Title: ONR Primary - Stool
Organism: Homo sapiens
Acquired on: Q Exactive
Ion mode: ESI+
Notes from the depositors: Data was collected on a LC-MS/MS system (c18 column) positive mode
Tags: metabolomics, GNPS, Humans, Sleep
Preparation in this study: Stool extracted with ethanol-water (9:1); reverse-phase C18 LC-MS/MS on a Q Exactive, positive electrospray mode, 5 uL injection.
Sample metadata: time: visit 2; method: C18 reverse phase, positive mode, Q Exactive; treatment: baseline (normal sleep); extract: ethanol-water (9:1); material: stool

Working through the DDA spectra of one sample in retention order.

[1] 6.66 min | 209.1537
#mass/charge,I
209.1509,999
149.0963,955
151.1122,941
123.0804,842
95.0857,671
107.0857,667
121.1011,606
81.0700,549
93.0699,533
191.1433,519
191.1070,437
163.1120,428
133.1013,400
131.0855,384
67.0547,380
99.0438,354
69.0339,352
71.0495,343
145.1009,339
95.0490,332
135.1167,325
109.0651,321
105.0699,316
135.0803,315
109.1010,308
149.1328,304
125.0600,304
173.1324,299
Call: No annotation.

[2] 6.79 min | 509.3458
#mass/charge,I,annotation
509.3491,999,precursor
95.0854,375,C7H11+
93.0699,281,C7H9+
109.1010,274,C8H13+
125.0960,261,C8H13O+
107.0855,259,C8H11+
81.0701,246,C6H9+
67.0545,211,C5H7+
121.1010,208,C9H13+
83.0856,193,C6H11+
71.0858,108,C5H11+
123.0803,104,C8H11O+
99.0444,103,C5H7O2+
55.0548,99,C4H7+
95.0491,95,C6H7O+
293.2094,94,
79.0544,88,C6H7+
163.1116,86,C11H15O+
193.1574,85,
97.0647,85,C6H9O+
83.0492,83,C5H7O+
135.1168,81,C10H15+
97.1011,80,C7H13+
119.0855,79,C9H11+
131.0858,74,C10H11+
99.0804,72,C6H11O+
133.1009,71,C10H13+
111.0804,70,C7H11O+
Call: Formula C29H48O7 ([M+H]+), rings plus double bonds: 6. No structure assigned.

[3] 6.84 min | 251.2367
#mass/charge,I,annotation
95.0855,999,C7H11+
251.2368,925,precursor
81.0700,633,C6H9+
169.1588,489,C11H21O+ (C6H10 lost)
69.0702,466,C5H9+
109.1012,398,C8H13+
57.0703,355,C4H9+
93.0699,352,C7H9+
67.0546,350,C5H7+
139.1115,340,C9H15O+
121.1010,297,C9H13+
71.0858,276,C5H11+
55.0183,244,C3H3O+
83.0857,240,C6H11+
135.1168,219,C10H15+
57.0340,216,C3H5O+
107.0857,207,C8H11+
55.0548,200,C4H7+
97.1014,194,C7H13+
97.0650,188,C6H9O+
83.0492,170,C5H7O+
149.1332,166,C11H17+
79.0543,161,C6H7+
99.0804,116,C6H11O+
85.0648,115,C5H9O+
125.0962,114,C8H13O+
233.2265,110,C17H29+ (H2O lost)
123.0804,96,C8H11O+
Call: Ion C17H31O+, likely [M+H]+ of C17H30O; structure open. Class: Organooxygen compounds. Estimated probability 0.83.
Ranked candidates for C17H30O [M+H]+: CCCCCCCCC(=O)C=CC1CCCCC1 (in silico): 0.11; not listed: 0.89

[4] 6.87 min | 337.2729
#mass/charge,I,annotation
337.2737,999,precursor
81.0699,822,C6H9+
95.0856,730,C7H11+
319.2631,716,C21H35O2+ (H2O lost)
67.0546,546,C5H7+
109.1013,423,C8H13+
121.1014,383,C9H13+
93.0698,373,C7H9+
79.0544,315,C6H7+
83.0857,312,C6H11+
69.0702,289,C5H9+
55.0547,242,C4H7+
119.0855,238,C9H11+
97.1011,231,C7H13+
123.0806,214,C8H11O+
109.0650,125,C7H9O+
107.0853,125,C8H11+
105.0701,121,C8H9+
91.0543,114,C7H7+
85.0649,113,C5H9O+
111.0801,113,C7H11O+
319.2280,104,
147.1169,102,C11H15+
149.1324,97,C11H17+
71.0857,95,C5H11+
71.0494,95,C4H7O+
123.1170,93,C9H15+
193.1231,88,C12H17O2+
Call: Ion formula C21H37O3+; adduct and structure open. Estimated probability 0.97.

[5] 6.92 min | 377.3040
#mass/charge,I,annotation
71.0858,999,C5H11+
377.3055,815,precursor
99.0803,460,C6H11O+
165.1275,421,C11H17O+
81.0702,355,C6H9+
359.2957,328,
261.2210,314,C18H29O+
57.0704,302,C4H9+
95.0857,227,C7H11+
109.1016,208,C8H13+
337.1838,199,
89.0600,198,
69.0705,179,C5H9+
109.0651,172,C7H9O+
67.0548,170,C5H7+
55.0548,155,C4H7+
93.0700,153,C7H9+
161.1333,103,C12H17+
221.1908,102,C15H25O+
123.0807,98,C8H11O+
335.1649,95,
105.0705,91,C8H9+
125.0964,91,C8H13O+
97.1013,84,C7H13+
149.0966,82,C10H13O+
85.1015,82,C6H13+
147.1173,80,C11H15+
133.1011,79,C10H13+
Call: Ion formula C24H41O3+; adduct and structure open. Estimated probability 0.96.

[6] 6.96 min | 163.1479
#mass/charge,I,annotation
163.1481,999,precursor
107.0855,707,C8H11+ (C4H8 lost)
121.1011,481,C9H13+ (C3H6 lost)
93.0699,409,C7H9+ (C5H10 lost)
81.0700,360,C6H9+ (C6H10 lost)
95.0855,295,C7H11+ (C5H8 lost)
79.0544,179,C6H7+ (C6H12 lost)
105.0335,168,
135.1168,136,C10H15+ (C2H4 lost)
69.0702,103,C5H9+ (C7H10 lost)
83.0857,86,C6H11+ (C6H8 lost)
113.9637,74,
67.0546,68,C5H7+ (C7H12 lost)
55.0547,45,C4H7+
131.9742,39,
91.0543,35,C7H7+ (C5H12 lost)
108.0888,33,
72.9374,28,
105.0699,26,
122.1047,26,
109.1012,24,
145.1012,18,
94.0732,18,
57.0703,16,
Call: Ion formula C12H19+; adduct and structure open. Possibly formed in the source. Estimated probability 0.99.

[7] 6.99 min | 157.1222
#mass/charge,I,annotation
69.0702,999,C5H9+ (C4H8O2 lost)
97.1012,534,C7H13+ (C2H4O2 lost)
81.0700,498,C6H9+ (C3H8O2 lost)
139.1117,489,C9H15O+ (H2O lost)
121.1011,440,C9H13+ (2 H2O lost)
93.0699,414,C7H9+ (C2H8O2 lost)
55.0548,397,C4H7+
95.0855,339,C7H11+ (C2H6O2 lost)
142.0777,307,
115.9639,300,
97.0648,293,C6H9O+ (C3H8O lost)
111.1169,146,C8H15+ (CH2O2 lost)
79.0544,135,C6H7+ (C3H10O2 lost)
67.0546,135,C5H7+ (C4H10O2 lost)
83.0492,126,C5H7O+ (C4H10O lost)
133.9745,123,
74.9378,123,
57.0704,118,C4H9+
83.0857,96,C6H11+ (C3H6O2 lost)
129.0699,77,
57.0340,46,C3H5O+
92.9481,44,
141.0700,28,
85.0649,27,
69.0337,26,
102.0913,26,
98.1045,20,
Call: Ion C9H17O2+, likely [M+H]+ of C9H16O2; structure open. Class: Lactones. Estimated probability 0.91.
Ranked candidates for C9H16O2 [M+H]+: Delta-nonalactone, CCCCC1CCCC(=O)O1: 0.24; -Nonanolactone, CCCCCC1CCC(=O)O1: 0.14; 3-Methyl-4-octanolide, CCCCC1OC(=O)CC1C: 0.05; 4-Hydroxynonenal, CCCCCC(O)C=CC=O: 0.03; not listed: 0.54

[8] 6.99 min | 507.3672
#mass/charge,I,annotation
125.0961,999,C8H13O+
97.1012,939,C7H13+
95.0855,874,C7H11+
81.0700,834,C6H9+
67.0546,543,C5H7+
107.0856,446,C8H11+
109.1011,416,C8H13+
83.0856,415,C6H11+
189.1118,415,C9H17O4+
55.0548,346,C4H7+
93.0702,329,C7H9+
121.1012,263,C9H13+
79.0546,239,C6H7+
69.0702,214,C5H9+
91.0542,211,C7H7+
133.1013,206,C10H13+
105.0701,203,C8H9+
119.0859,193,C9H11+
123.1165,178,C9H15+
149.0962,170,C10H13O+
71.0858,169,C5H11+
135.0812,168,C9H11O+
147.1170,166,C11H15+
151.1123,162,C10H15O+
99.0440,162,C5H7O2+
97.0649,107,C6H9O+
227.1279,104,C12H19O4+
207.1011,84,C12H15O3+
Call: Ion formula C30H51O6+; adduct and structure open. Estimated probability 0.98.

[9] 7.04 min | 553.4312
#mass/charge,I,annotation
89.0598,999,C4H9O2+
133.0859,473,C6H13O3+
57.0704,457,C4H9+
71.0859,375,C5H11+
85.1014,361,C6H13+
97.1011,146,C7H13+
69.0702,136,C5H9+
95.0856,122,C7H11+
177.1120,116,C8H17O4+
81.0701,114,C6H9+
109.1013,109,C8H13+
125.0961,100,C8H13O+
93.0700,51,C7H9+
107.0856,49,C8H11+
149.0962,43,C10H13O+
67.0547,41,C5H7+
79.0545,41,C6H7+
111.1166,40,C8H15+
87.0442,38,
227.1284,38,
73.0652,35,
121.1011,34,
153.0911,33,
346.4299,33,
83.0859,32,
189.1127,31,
447.3476,28,
137.0963,28,
Call: Ion C29H61O9+, likely [M+H]+ of C29H60O9; structure open. Class: Organooxygen compounds. Estimated probability 0.95.
Ranked candidates for C29H60O9 [M+H]+: CCCCCCCCCCCCCOCCOCCOCCOCCOCCOCCOCCOCCO: 0.27; CCCCCCC(C)CCCCCOCCOCCOCCOCCOCCOCCOCCOCCO (in silico): 0.03; not listed: 0.70

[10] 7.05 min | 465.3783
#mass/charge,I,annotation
89.0597,999,
57.0704,509,C4H9+
133.0859,503,
71.0858,431,C5H11+
85.1013,339,C6H13+
177.1120,98,
69.0702,84,C5H9+
95.0853,71,C7H11+
283.1740,68,
83.0857,61,C6H11+
97.1013,42,C7H13+
67.0547,42,C5H7+
109.1014,41,C8H13+
81.0700,38,
447.3495,22,
121.1012,22,
99.1169,21,
73.0648,20,
Call: Ion C25H53O7+, likely [M+H]+ of C25H52O7; structure open. Estimated probability 0.96.
Ranked candidates for C25H52O7 [M+H]+: CCCCCCCCCCCCCOCCOCCOCCOCCOCCOCCO: 0.30; CC(C)CCCCCCCCCCOCCOCCOCCOCCOCCOCCO: 0.12; not listed: 0.58

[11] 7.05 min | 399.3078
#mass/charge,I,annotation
399.3087,999,precursor
125.0961,139,C8H13O+
57.0704,106,C4H9+
97.1011,105,C7H13+
109.1012,77,C8H13+
67.0544,55,C5H7+
83.0855,54,C6H11+
127.1119,40,C8H15O+
107.0856,37,C8H11+
81.0700,35,C6H9+
189.1125,31,C9H17O4+
55.0547,29,C4H7+
217.1433,27,C11H21O4+
69.0702,17,C5H9+
71.0859,16,C5H11+
93.0699,14,C7H9+
153.0913,12,C9H13O2+
133.1013,11,C10H13+
227.1288,11,
95.0856,11,C7H11+
135.0803,10,C9H11O+
123.1171,9,C9H15+
155.1071,8,C9H15O2+
105.0700,8,C8H9+
121.1011,8,C9H13+
349.3560,7,
109.0654,7,C7H9O+
51.0336,6,
Call: Ion C21H44NaO5+, likely [M+Na]+ of C21H44O5; structure open. Class: Organooxygen compounds. Another ion of the same compound would help confirm this. Estimated probability 0.90.

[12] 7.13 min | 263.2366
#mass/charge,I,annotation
263.2367,999,precursor
81.0701,672,C6H9+
95.0855,650,C7H11+
245.2262,546,C18H29+ (H2O lost)
109.1012,421,C8H13+
67.0546,414,C5H7+
133.1012,329,C10H13+
121.1012,313,C9H13+
57.0704,239,C4H9+
107.0855,226,C8H11+
71.0858,225,C5H11+
123.1168,217,C9H15+
93.0698,206,C7H9+
119.0855,196,C9H11+
161.1323,185,C12H17+
135.1167,184,C10H15+
147.1168,180,C11H15+
105.0699,175,C8H9+
69.0702,174,C5H9+
79.0544,169,C6H7+
175.1479,166,C13H19+ (C5H12O lost)
149.1327,166,C11H17+
163.1483,137,C12H19+
91.0542,130,C7H7+
97.1012,121,C7H13+
83.0857,118,C6H11+
141.1272,102,C9H17O+
97.0647,87,C6H9O+
Call: Ion formula C18H31O+; adduct and structure open. Class: Fatty Acyls. Estimated probability 1.00.
